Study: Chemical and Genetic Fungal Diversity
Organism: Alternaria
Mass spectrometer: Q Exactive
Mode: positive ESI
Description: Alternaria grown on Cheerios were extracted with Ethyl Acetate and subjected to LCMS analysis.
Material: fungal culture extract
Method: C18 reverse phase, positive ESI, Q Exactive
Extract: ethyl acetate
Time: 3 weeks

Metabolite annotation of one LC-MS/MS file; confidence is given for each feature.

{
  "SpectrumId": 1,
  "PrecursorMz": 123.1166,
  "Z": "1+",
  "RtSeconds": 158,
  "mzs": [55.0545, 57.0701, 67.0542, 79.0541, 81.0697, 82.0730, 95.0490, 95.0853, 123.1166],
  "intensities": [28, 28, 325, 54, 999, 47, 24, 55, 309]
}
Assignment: The ion is C9H15+.
Peaks: m/z 67.0542 C5H7+ (C4H8 lost) | m/z 79.0541 C6H7+ (C3H8 lost) | m/z 81.0697 C6H9+ (C3H6 lost) | m/z 95.0853 C7H11+ (C2H4 lost) | m/z 123.1166 C9H15+ precursor

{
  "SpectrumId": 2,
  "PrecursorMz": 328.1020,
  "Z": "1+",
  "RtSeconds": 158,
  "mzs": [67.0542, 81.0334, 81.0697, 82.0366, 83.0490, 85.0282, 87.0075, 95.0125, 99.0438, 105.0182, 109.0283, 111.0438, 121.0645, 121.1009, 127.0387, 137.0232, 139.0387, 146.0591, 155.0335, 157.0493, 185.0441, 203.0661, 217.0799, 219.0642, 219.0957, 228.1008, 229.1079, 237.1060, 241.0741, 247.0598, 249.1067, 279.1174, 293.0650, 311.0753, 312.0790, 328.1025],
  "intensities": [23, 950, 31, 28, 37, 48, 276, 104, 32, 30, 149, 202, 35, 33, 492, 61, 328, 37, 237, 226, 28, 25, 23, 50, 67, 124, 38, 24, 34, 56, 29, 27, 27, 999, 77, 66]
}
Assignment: Likely formula C14H14O8 ([M+NH4]+, ion C14H18NO8+).
Peaks: m/z 81.0334 C5H5O+ | m/z 85.0282 C4H5O2+ | m/z 87.0075 C3H3O3+ | m/z 95.0125 C5H3O2+ | m/z 109.0283 C6H5O2+ | m/z 111.0438 C6H7O2+ | m/z 127.0387 C6H7O3+ | m/z 137.0232 C7H5O3+ (C7H13NO5 lost) | m/z 139.0387 C7H7O3+ (C7H11NO5 lost) | m/z 155.0335 C7H7O4+ (C7H11NO4 lost) | m/z 157.0493 C7H9O4+ (C7H9NO4 lost) | m/z 219.0642 C12H11O4+ (C2H7NO4 lost) | m/z 247.0598 C13H11O5+ (CH7NO3 lost) | m/z 311.0753 C14H15O8+ (NH3 lost) | m/z 328.1025 C14H18NO8+ precursor

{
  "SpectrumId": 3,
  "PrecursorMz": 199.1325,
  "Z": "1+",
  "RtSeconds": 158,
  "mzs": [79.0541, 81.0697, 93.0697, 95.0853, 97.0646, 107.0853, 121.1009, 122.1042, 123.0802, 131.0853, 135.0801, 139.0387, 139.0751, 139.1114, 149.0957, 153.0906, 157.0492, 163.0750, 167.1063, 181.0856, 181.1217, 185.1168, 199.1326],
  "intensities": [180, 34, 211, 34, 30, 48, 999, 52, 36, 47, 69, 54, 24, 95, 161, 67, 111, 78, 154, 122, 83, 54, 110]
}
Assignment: Likely formula C11H18O3 ([M+H]+, ion C11H19O3+).
Peaks: m/z 79.0541 C6H7+ (C5H12O3 lost) | m/z 93.0697 C7H9+ (C4H10O3 lost) | m/z 107.0853 C8H11+ (C3H8O3 lost) | m/z 121.1009 C9H13+ (C2H6O3 lost) | m/z 131.0853 C10H11+ (CH8O3 lost) | m/z 135.0801 C9H11O+ (C2H8O2 lost) | m/z 139.1114 C9H15O+ (C2H4O2 lost) | m/z 149.0957 C10H13O+ (CH6O2 lost) | m/z 153.0906 C9H13O2+ (C2H6O lost) | m/z 167.1063 C10H15O2+ (CH4O lost) | m/z 181.1217 C11H17O2+ (H2O lost) | m/z 185.1168 C10H17O3+ (CH2 lost) | m/z 199.1326 C11H19O3+ precursor

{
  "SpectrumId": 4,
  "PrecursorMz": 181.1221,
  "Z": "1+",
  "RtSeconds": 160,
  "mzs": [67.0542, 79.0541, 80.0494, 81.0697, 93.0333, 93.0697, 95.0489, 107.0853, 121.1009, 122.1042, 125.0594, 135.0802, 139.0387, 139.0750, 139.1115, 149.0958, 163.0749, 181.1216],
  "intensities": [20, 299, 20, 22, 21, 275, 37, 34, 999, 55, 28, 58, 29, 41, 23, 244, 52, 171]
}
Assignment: The ion is C11H17O2+.
Peaks: m/z 79.0541 C6H7+ (C5H10O2 lost) | m/z 93.0697 C7H9+ (C4H8O2 lost) | m/z 121.1009 C9H13+ (C2H4O2 lost) | m/z 135.0802 C9H11O+ (C2H6O lost) | m/z 139.0750 C8H11O2+ (C3H6 lost) | m/z 149.0958 C10H13O+ (CH4O lost) | m/z 181.1216 C11H17O2+ precursor

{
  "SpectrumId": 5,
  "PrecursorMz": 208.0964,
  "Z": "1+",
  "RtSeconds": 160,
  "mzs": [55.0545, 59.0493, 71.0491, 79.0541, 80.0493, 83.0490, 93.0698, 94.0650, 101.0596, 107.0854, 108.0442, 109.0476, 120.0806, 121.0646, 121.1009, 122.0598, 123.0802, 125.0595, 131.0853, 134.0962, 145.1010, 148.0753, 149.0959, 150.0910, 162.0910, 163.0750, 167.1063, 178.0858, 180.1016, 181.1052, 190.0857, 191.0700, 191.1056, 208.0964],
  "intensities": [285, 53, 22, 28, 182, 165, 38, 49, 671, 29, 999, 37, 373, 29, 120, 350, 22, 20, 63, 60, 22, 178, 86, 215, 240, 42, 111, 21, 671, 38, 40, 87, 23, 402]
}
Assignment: The ion is C11H14NO3+.
Peaks: m/z 55.0545 C4H7+ (C7H7NO3 lost) | m/z 59.0493 C3H7O+ (C8H7NO2 lost) | m/z 80.0493 C5H6N+ (C6H8O3 lost) | m/z 83.0490 C5H7O+ (C6H7NO2 lost) | m/z 94.0650 C6H8N+ (C5H6O3 lost) | m/z 101.0596 C5H9O2+ (C6H5NO lost) | m/z 108.0442 C6H6NO+ (C5H8O2 lost) | m/z 120.0806 C8H10N+ (C3H4O3 lost) | m/z 121.1009 C9H13+ (C2HNO3 lost) | m/z 122.0598 C7H8NO+ (C4H6O2 lost) | m/z 131.0853 C10H11+ (CH3NO3 lost) | m/z 134.0962 C9H12N+ (C2H2O3 lost) | m/z 148.0753 C9H10NO+ (C2H4O2 lost) | m/z 149.0959 C10H13O+ (CHNO2 lost) | m/z 150.0910 C9H12NO+ (C2H2O2 lost) | m/z 162.0910 C10H12NO+ (CH2O2 lost) | m/z 163.0750 C10H11O2+ (CH3NO lost) | m/z 180.1016 C10H14NO2+ (CO lost) | m/z 191.0700 C11H11O3+ (NH3 lost) | m/z 208.0964 C11H14NO3+ precursor

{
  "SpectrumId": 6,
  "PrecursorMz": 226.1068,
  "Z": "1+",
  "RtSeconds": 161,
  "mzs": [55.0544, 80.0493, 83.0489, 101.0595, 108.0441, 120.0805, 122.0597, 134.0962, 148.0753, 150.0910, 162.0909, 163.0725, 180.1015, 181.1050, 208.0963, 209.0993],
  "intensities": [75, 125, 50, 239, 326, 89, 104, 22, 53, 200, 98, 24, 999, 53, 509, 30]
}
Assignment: Likely formula C11H15NO4 ([M+H]+, ion C11H16NO4+).
Structure candidates for C11H15NO4 [M+H]+, most likely first: 5-[2-formyl-5-(hydroxymethyl)pyrrol-1-yl]pentanoic acid, O=Cc1ccc(CO)n1CCCCC(=O)O (in silico), p=11% | other, p=89%
Peaks: m/z 55.0544 C4H7+ (C7H9NO4 lost) | m/z 80.0493 C5H6N+ (C6H10O4 lost) | m/z 83.0489 C5H7O+ (C6H9NO3 lost) | m/z 101.0595 C5H9O2+ (C6H7NO2 lost) | m/z 108.0441 C6H6NO+ (C5H10O3 lost) | m/z 120.0805 C8H10N+ (C3H6O4 lost) | m/z 122.0597 C7H8NO+ (C4H8O3 lost) | m/z 148.0753 C9H10NO+ (C2H6O3 lost) | m/z 150.0910 C9H12NO+ (C2H4O3 lost) | m/z 162.0909 C10H12NO+ (CH2O2 + H2O lost) | m/z 180.1015 C10H14NO2+ (CH2O2 lost) | m/z 208.0963 C11H14NO3+ (H2O lost)

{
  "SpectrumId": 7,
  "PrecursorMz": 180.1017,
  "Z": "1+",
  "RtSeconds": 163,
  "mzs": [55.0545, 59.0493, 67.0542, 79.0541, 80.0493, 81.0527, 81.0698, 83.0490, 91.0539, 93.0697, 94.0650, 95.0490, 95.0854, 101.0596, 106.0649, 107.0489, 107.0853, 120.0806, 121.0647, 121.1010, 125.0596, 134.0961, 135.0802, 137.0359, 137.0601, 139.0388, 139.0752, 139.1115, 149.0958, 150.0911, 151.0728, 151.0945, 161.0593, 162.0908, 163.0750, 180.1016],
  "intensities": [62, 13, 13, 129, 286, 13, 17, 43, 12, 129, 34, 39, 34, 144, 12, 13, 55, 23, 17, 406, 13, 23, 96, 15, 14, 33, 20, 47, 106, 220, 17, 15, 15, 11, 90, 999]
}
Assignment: The ion is C10H14NO2+.
Peaks: m/z 55.0545 C4H7+ (C6H7NO2 lost) | m/z 79.0541 C6H7+ (C4H7NO2 lost) | m/z 80.0493 C5H6N+ (C5H8O2 lost) | m/z 81.0698 C6H9+ (C4H5NO2 lost) | m/z 83.0490 C5H7O+ (C5H7NO lost) | m/z 93.0697 C7H9+ (C3H5NO2 lost) | m/z 94.0650 C6H8N+ (C4H6O2 lost) | m/z 95.0490 C6H7O+ (C4H7NO lost) | m/z 95.0854 C7H11+ (C3H3NO2 lost) | m/z 101.0596 C5H9O2+ (C5H5N lost) | m/z 107.0853 C8H11+ (C2H3NO2 lost) | m/z 120.0806 C8H10N+ (C2H4O2 lost) | m/z 121.0647 C8H9O+ (C2H5NO lost) | m/z 121.1010 C9H13+ (CHNO2 lost) | m/z 134.0961 C9H12N+ (CH2O2 lost) | m/z 135.0802 C9H11O+ (CH3NO lost) | m/z 139.0752 C8H11O2+ (C2H3N lost) | m/z 150.0911 C9H12NO+ (CH2O lost) | m/z 163.0750 C10H11O2+ (NH3 lost) | m/z 180.1016 C10H14NO2+ precursor

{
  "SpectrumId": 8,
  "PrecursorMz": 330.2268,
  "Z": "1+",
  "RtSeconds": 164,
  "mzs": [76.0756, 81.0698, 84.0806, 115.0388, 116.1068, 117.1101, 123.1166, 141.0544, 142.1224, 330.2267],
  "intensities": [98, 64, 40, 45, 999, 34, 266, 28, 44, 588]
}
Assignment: Likely formula C17H31NO5 ([M+H]+, ion C17H32NO5+). Class: Fatty Acyls.
Structure candidates for C17H31NO5 [M+H]+, most likely first: COCCN1C(C)(C)CC(OC(=O)CCCC(=O)O)CC1(C)C (in silico), p=9% | COCCN1C(C)(C)CC(OC(=O)CCC(=O)OC)CC1(C)C (in silico), p=6% | other, p=85%
Peaks: m/z 76.0756 C3H10NO+ | m/z 81.0698 C6H9+ | m/z 84.0806 C5H10N+ | m/z 115.0388 C5H7O3+ | m/z 116.1068 C6H14NO+ | m/z 123.1166 C9H15+ | m/z 142.1224 C8H16NO+ (C9H16O4 lost) | m/z 330.2267 C17H32NO5+ precursor

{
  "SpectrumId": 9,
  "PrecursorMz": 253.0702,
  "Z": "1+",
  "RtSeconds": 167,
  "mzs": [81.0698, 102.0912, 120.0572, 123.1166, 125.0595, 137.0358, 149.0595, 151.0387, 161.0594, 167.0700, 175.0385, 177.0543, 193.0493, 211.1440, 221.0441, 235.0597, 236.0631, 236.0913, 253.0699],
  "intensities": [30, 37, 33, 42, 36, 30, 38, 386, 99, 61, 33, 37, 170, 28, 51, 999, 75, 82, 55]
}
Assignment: Likely formula C12H12O6 ([M+H]+, ion C12H13O6+).
Structure candidates for C12H12O6 [M+H]+, most likely first: Cc1cc(O)cc2c1C(=O)CC(O)(CC(=O)O)O2 (in silico), p=10% | 5-(2,4-dihydroxy-6-methylphenyl)-3,5-dioxopentanoic acid, Cc1cc(O)cc(O)c1C(=O)CC(=O)CC(=O)O, p=6% | CC1(O)CC(=O)c2c(CC(=O)O)cc(O)cc2O1 (in silico), p=6% | other, p=78%
Peaks: m/z 151.0387 C8H7O3+ (C4H6O3 lost) | m/z 161.0594 C10H9O2+ (C2H4O4 lost) | m/z 167.0700 C9H11O3+ (C3H2O3 lost) | m/z 193.0493 C10H9O4+ (C2H4O2 lost) | m/z 221.0441 C11H9O5+ (CH4O lost) | m/z 235.0597 C12H11O5+ (H2O lost) | m/z 253.0699 C12H13O6+ precursor

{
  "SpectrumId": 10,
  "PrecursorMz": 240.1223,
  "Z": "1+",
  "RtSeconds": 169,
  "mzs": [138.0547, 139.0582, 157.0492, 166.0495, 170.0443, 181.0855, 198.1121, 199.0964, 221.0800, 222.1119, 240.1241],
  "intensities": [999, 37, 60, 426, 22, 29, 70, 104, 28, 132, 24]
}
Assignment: Likely formula C12H17NO4 ([M+H]+, ion C12H18NO4+).
Peaks: m/z 138.0547 C7H8NO2+ (C5H10O2 lost) | m/z 157.0492 C7H9O4+ (C5H9N lost) | m/z 166.0495 C8H8NO3+ (C4H10O lost) | m/z 198.1121 C10H16NO3+ (C2H2O lost) | m/z 199.0964 C10H15O4+ (C2H3N lost) | m/z 222.1119 C12H16NO3+ (H2O lost) | m/z 240.1241 C12H18NO4+ precursor

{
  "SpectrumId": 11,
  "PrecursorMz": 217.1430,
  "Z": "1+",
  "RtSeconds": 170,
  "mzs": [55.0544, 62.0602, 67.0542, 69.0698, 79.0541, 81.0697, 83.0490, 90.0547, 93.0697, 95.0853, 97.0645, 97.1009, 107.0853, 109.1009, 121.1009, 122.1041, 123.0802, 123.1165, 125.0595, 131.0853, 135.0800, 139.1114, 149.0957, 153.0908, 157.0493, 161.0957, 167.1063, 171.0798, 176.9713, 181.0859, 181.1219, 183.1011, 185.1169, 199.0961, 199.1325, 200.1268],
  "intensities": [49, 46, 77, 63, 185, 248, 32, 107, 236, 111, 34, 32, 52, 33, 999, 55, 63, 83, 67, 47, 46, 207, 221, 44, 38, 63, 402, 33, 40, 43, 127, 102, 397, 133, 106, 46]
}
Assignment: Likely formula C11H20O4 ([M+H]+, ion C11H21O4+).
Peaks: m/z 55.0544 C4H7+ (C7H14O4 lost) | m/z 67.0542 C5H7+ (C6H14O4 lost) | m/z 69.0698 C5H9+ (C6H12O4 lost) | m/z 79.0541 C6H7+ (C5H14O4 lost) | m/z 81.0697 C6H9+ (C5H12O4 lost) | m/z 93.0697 C7H9+ (C4H12O4 lost) | m/z 95.0853 C7H11+ (C4H10O4 lost) | m/z 107.0853 C8H11+ (C3H10O4 lost) | m/z 121.1009 C9H13+ (C2H8O4 lost) | m/z 123.0802 C8H11O+ (C3H10O3 lost) | m/z 123.1165 C9H15+ (C2H6O4 lost) | m/z 131.0853 C10H11+ (CH10O4 lost) | m/z 135.0800 C9H11O+ (C2H10O3 lost) | m/z 139.1114 C9H15O+ (C2H6O3 lost) | m/z 149.0957 C10H13O+ (CH8O3 lost) | m/z 153.0908 C9H13O2+ (C2H8O2 lost) | m/z 167.1063 C10H15O2+ (CH6O2 lost) | m/z 181.1219 C11H17O2+ (2 H2O lost) | m/z 183.1011 C10H15O3+ (CH6O lost) | m/z 185.1169 C10H17O3+ (CH4O lost) | m/z 199.1325 C11H19O3+ (H2O lost)

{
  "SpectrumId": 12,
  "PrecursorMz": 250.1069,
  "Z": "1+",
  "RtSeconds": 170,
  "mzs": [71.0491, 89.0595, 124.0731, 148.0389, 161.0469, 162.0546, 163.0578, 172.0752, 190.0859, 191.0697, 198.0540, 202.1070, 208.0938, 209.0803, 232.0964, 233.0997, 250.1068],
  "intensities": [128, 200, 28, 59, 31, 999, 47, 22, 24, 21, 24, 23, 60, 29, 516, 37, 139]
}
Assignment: The ion is C13H16NO4+.
Peaks: m/z 71.0491 C4H7O+ (C9H9NO3 lost) | m/z 89.0595 C4H9O2+ (C9H7NO2 lost) | m/z 148.0389 C8H6NO2+ (C5H10O2 lost) | m/z 162.0546 C9H8NO2+ (C4H8O2 lost) | m/z 232.0964 C13H14NO3+ (H2O lost) | m/z 250.1068 C13H16NO4+ precursor

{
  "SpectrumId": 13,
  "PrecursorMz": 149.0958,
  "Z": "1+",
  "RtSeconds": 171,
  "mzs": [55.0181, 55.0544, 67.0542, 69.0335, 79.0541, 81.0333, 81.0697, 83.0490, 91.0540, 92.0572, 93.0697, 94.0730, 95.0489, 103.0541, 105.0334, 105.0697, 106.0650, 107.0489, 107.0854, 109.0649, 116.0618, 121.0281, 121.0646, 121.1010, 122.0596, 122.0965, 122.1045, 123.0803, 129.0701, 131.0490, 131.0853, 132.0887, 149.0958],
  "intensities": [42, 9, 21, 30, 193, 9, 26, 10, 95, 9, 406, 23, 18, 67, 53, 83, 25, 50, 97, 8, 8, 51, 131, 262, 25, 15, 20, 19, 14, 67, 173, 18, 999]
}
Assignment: The ion is C10H13O+.
Peaks: m/z 55.0181 C3H3O+ (C7H10 lost) | m/z 67.0542 C5H7+ (C5H6O lost) | m/z 69.0335 C4H5O+ (C6H8 lost) | m/z 79.0541 C6H7+ (C4H6O lost) | m/z 81.0697 C6H9+ (C4H4O lost) | m/z 91.0540 C7H7+ (C3H6O lost) | m/z 93.0697 C7H9+ (C3H4O lost) | m/z 95.0489 C6H7O+ (C4H6 lost) | m/z 103.0541 C8H7+ (C2H6O lost) | m/z 105.0334 C7H5O+ (C3H8 lost) | m/z 105.0697 C8H9+ (C2H4O lost) | m/z 107.0489 C7H7O+ (C3H6 lost) | m/z 107.0854 C8H11+ (C2H2O lost) | m/z 121.0646 C8H9O+ (C2H4 lost) | m/z 121.1010 C9H13+ (CO lost) | m/z 123.0803 C8H11O+ (C2H2 lost) | m/z 131.0853 C10H11+ (H2O lost) | m/z 149.0958 C10H13O+ precursor

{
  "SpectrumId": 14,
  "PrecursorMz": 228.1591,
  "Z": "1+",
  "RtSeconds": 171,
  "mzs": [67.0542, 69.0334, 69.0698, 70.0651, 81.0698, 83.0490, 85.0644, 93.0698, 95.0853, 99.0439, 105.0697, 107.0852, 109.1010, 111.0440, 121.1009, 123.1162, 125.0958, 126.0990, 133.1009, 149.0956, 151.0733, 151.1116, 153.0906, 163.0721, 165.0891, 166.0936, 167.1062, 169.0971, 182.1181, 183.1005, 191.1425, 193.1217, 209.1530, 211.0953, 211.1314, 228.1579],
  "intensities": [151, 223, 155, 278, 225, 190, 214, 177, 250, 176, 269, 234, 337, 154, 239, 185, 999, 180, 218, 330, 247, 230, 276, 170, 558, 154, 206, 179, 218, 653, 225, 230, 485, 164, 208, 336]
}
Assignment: The ion is C12H22NO3+.
Peaks: m/z 67.0542 C5H7+ (C7H15NO3 lost) | m/z 69.0334 C4H5O+ (C8H17NO2 lost) | m/z 69.0698 C5H9+ (C7H13NO3 lost) | m/z 81.0698 C6H9+ (C6H13NO3 lost) | m/z 83.0490 C5H7O+ (C7H15NO2 lost) | m/z 85.0644 C5H9O+ (C7H13NO2 lost) | m/z 93.0698 C7H9+ (C5H13NO3 lost) | m/z 95.0853 C7H11+ (C5H11NO3 lost) | m/z 99.0439 C5H7O2+ (C7H15NO lost) | m/z 105.0697 C8H9+ (C4H13NO3 lost) | m/z 107.0852 C8H11+ (C4H11NO3 lost) | m/z 109.1010 C8H13+ (C4H9NO3 lost) | m/z 111.0440 C6H7O2+ (C6H15NO lost) | m/z 121.1009 C9H13+ (C3H9NO3 lost) | m/z 123.1162 C9H15+ (C3H7NO3 lost) | m/z 125.0958 C8H13O+ (C4H9NO2 lost) | m/z 133.1009 C10H13+ (C2H9NO3 lost) | m/z 149.0956 C10H13O+ (C2H9NO2 lost) | m/z 151.1116 C10H15O+ (C2H7NO2 lost) | m/z 153.0906 C9H13O2+ (C3H9NO lost) | m/z 167.1062 C10H15O2+ (C2H7NO lost) | m/z 182.1181 C10H16NO2+ (C2H6O lost) | m/z 183.1005 C10H15O3+ (C2H7N lost) | m/z 193.1217 C12H17O2+ (H2O + NH3 lost) | m/z 228.1579 C12H22NO3+ precursor

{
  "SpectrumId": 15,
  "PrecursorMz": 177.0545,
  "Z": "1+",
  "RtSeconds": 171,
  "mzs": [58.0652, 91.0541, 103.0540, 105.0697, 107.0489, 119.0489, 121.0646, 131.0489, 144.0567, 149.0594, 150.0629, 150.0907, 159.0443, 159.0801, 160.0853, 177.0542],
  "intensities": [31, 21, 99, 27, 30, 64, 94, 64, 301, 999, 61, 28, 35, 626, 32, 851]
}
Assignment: The ion is C10H9O3+.
Peaks: m/z 103.0540 C8H7+ (C2H2O3 lost) | m/z 119.0489 C8H7O+ (C2H2O2 lost) | m/z 121.0646 C8H9O+ (C2O2 lost) | m/z 131.0489 C9H7O+ (CH2O2 lost) | m/z 149.0594 C9H9O2+ (CO lost) | m/z 177.0542 C10H9O3+ precursor

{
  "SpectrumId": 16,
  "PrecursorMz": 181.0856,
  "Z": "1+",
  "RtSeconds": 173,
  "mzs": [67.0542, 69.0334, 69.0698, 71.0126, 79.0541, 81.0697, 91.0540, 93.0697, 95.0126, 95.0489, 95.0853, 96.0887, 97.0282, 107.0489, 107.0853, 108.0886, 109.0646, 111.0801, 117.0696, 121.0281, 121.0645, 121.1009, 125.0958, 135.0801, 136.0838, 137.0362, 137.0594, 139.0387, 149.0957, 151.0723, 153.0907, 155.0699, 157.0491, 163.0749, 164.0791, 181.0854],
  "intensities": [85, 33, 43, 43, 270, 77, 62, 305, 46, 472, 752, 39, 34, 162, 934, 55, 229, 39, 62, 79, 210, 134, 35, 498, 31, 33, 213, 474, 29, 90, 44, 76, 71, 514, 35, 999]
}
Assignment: The ion is C10H13O3+.
Peaks: m/z 67.0542 C5H7+ (C5H6O3 lost) | m/z 69.0698 C5H9+ (C5H4O3 lost) | m/z 71.0126 C3H3O2+ (C7H10O lost) | m/z 79.0541 C6H7+ (C4H6O3 lost) | m/z 81.0697 C6H9+ (C4H4O3 lost) | m/z 91.0540 C7H7+ (C3H6O3 lost) | m/z 93.0697 C7H9+ (C3H4O3 lost) | m/z 95.0126 C5H3O2+ (C5H10O lost) | m/z 95.0489 C6H7O+ (C4H6O2 lost) | m/z 95.0853 C7H11+ (C3H2O3 lost) | m/z 107.0489 C7H7O+ (C3H6O2 lost) | m/z 107.0853 C8H11+ (C2H2O3 lost) | m/z 109.0646 C7H9O+ (C3H4O2 lost) | m/z 111.0801 C7H11O+ (C3H2O2 lost) | m/z 117.0696 C9H9+ (CH2O2 + H2O lost) | m/z 121.0281 C7H5O2+ (C3H8O lost) | m/z 121.0645 C8H9O+ (C2H4O2 lost) | m/z 135.0801 C9H11O+ (CH2O2 lost) | m/z 137.0594 C8H9O2+ (C2H4O lost) | m/z 139.0387 C7H7O3+ (C3H6 lost) | m/z 153.0907 C9H13O2+ (CO lost) | m/z 155.0699 C8H11O3+ (C2H2 lost) | m/z 163.0749 C10H11O2+ (H2O lost) | m/z 181.0854 C10H13O3+ precursor

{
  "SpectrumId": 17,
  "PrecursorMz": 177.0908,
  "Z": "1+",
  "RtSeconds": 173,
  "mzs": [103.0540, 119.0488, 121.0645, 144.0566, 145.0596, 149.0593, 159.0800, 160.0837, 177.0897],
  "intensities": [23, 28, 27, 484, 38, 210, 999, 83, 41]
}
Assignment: The ion is C11H13O2+.
Peaks: m/z 144.0566 C10H8O+• | m/z 149.0593 C9H9O2+ (C2H4 lost) | m/z 159.0800 C11H11O+ (H2O lost) | m/z 177.0897 C11H13O2+ precursor

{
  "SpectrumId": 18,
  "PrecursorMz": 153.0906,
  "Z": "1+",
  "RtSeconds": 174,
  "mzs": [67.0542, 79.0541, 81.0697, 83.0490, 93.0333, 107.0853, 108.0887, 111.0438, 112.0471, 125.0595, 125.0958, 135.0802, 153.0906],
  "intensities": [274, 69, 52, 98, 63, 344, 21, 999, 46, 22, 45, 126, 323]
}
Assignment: The ion is C9H13O2+.
Peaks: m/z 67.0542 C5H7+ (C4H6O2 lost) | m/z 79.0541 C6H7+ (C3H6O2 lost) | m/z 81.0697 C6H9+ (C3H4O2 lost) | m/z 83.0490 C5H7O+ (C4H6O lost) | m/z 93.0333 C6H5O+ (C3H8O lost) | m/z 107.0853 C8H11+ (CH2O2 lost) | m/z 111.0438 C6H7O2+ (C3H6 lost) | m/z 125.0958 C8H13O+ (CO lost) | m/z 135.0802 C9H11O+ (H2O lost) | m/z 153.0906 C9H13O2+ precursor
